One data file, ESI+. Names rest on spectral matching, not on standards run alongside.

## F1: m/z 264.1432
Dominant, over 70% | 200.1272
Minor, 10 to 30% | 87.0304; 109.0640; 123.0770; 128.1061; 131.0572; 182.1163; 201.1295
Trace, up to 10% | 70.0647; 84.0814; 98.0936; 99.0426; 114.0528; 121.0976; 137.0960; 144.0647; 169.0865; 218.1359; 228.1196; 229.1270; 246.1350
Likely formula C11H21NO6 ([M+H]+, ion C11H22NO6+). Observed at 26 s.
Peaks: 218.1359 C10H20NO4+ (loss of CH2O2) | 200.1272 C10H18NO3+ (loss of CH2O2 + H2O) | 182.1163 C10H16NO2+ (loss of CH6O4) | 144.0647 C6H10NO3+ (loss of C5H12O3) | 137.0960 C9H13O+ (loss of C2H9NO5) | 128.1061 C7H14NO+ (loss of C4H8O5) | 109.0640 C7H9O+ (loss of C4H13NO5) | 99.0426 C5H7O2+ (loss of C6H15NO4) | 70.0647 C4H8N+ (loss of C7H14O6)
Chance of each structure for C11H21NO6 [M+H]+: 0.19 CC(C)CC(NCC(=O)C(O)C(O)CO)C(=O)O | 0.16 CC(C)CC(NCC1(O)OCC(O)C1O)C(=O)O (in silico) | 0.65 other

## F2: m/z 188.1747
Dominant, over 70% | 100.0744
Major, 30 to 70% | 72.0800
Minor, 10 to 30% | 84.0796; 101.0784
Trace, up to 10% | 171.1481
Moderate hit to N1-Acetylspermidine, CC(=O)NCCCNCCCCN; C9H21N3O as [M+H]+. The formula is firmer than the structure. Observed at 14 s.
Peaks: 171.1481 C9H19N2O+ (loss of NH3) | 100.0744 C5H10NO+ (loss of C4H12N2) | 84.0796 C5H10N+ (loss of C4H12N2O) | 72.0800 C4H10N+ (loss of C5H12N2O)

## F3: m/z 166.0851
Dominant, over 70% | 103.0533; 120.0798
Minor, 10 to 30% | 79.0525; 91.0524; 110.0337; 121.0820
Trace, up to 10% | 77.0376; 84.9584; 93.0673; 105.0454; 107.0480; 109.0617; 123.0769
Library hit: Phenylalanine; C9H11NO2; [M+H]+; NC(Cc1ccccc1)C(=O)O. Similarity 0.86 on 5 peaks. Observed at 29 s.
Peaks: 120.0798 C8H10N+ phenylalanine immonium | 103.0533 C8H7+ (loss of CH5NO2) | 79.0525 C6H7+ (loss of C3H5NO2)

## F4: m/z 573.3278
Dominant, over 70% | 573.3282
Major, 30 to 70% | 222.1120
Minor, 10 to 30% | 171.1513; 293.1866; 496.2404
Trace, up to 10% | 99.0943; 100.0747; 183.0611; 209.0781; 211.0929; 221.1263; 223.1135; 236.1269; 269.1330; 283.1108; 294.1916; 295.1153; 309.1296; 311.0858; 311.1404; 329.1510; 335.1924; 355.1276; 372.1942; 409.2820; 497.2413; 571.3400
Likely formula C30H44N4O7 ([M+H]+, ion C30H45N4O7+). Observed at 208 s.
Peaks: 573.3282 C30H45N4O7+ precursor | 496.2404 C27H34N3O6+ (loss of C3H11NO) | 409.2820 C26H37N2O2+ (loss of C4H8N2O5) | 355.1276 C19H19N2O5+ | 311.1404 C23H19O+ | 311.0858 C13H15N2O7+ | 293.1866 C21H25O+ | 283.1108 C21H15O+ | 269.1330 C9H21N2O7+ | 236.1269 C13H18NO3+ | 222.1120 C12H16NO3+ | 221.1263 C12H17N2O2+ | 100.0747 C5H10NO+
Chance of each structure for C30H44N4O7 [M+H]+: 0.08 CC(=O)NCCCN(CCCCNCCCNC(=O)CCc1ccc(O)c(O)c1)C(=O)CCc1ccc(O)c(O)c1 (in silico) | 0.04 COc1cc(CC(=O)NCCCNCCCCN(CCCNC(C)=O)C(=O)Cc2ccc(O)c(OC)c2)ccc1O (in silico) | 0.03 CC(=O)NCCCNCCCCN(CCCNC(=O)CCc1ccc(O)c(O)c1)C(=O)CCc1ccc(O)c(O)c1 (in silico) | 0.85 other

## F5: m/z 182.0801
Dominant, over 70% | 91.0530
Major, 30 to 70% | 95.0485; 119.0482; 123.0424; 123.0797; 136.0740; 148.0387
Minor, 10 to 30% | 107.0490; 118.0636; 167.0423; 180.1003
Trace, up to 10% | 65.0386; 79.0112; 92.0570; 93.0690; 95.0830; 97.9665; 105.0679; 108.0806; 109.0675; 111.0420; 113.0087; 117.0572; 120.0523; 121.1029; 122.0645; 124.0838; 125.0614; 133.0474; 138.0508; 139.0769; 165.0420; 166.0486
Tentative: Tyrosine (C9H11NO3, [M+H]+), NC(Cc1ccc(O)cc1)C(=O)O, or a close isomer. Ambiguous: 3-Hydroxyphenylalanine (NC(Cc1cccc(O)c1)C(=O)O) fits too. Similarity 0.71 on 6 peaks. Observed at 22 s.
Peaks: 136.0740 C8H10NO+ (loss of CH2O2) | 119.0482 C8H7O+ (loss of CH5NO2) | 107.0490 C7H7O+ (loss of C2H5NO2) | 95.0485 C6H7O+ (loss of C3H5NO2) | 91.0530 C7H7+ (loss of C2H5NO3)

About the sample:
Organism listed for the study: Homo sapiens
Acquired on: maXis
Sample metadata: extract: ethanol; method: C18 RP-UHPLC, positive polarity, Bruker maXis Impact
Study: CIAO C18-LC-MS/MS Positive Polarity
Repository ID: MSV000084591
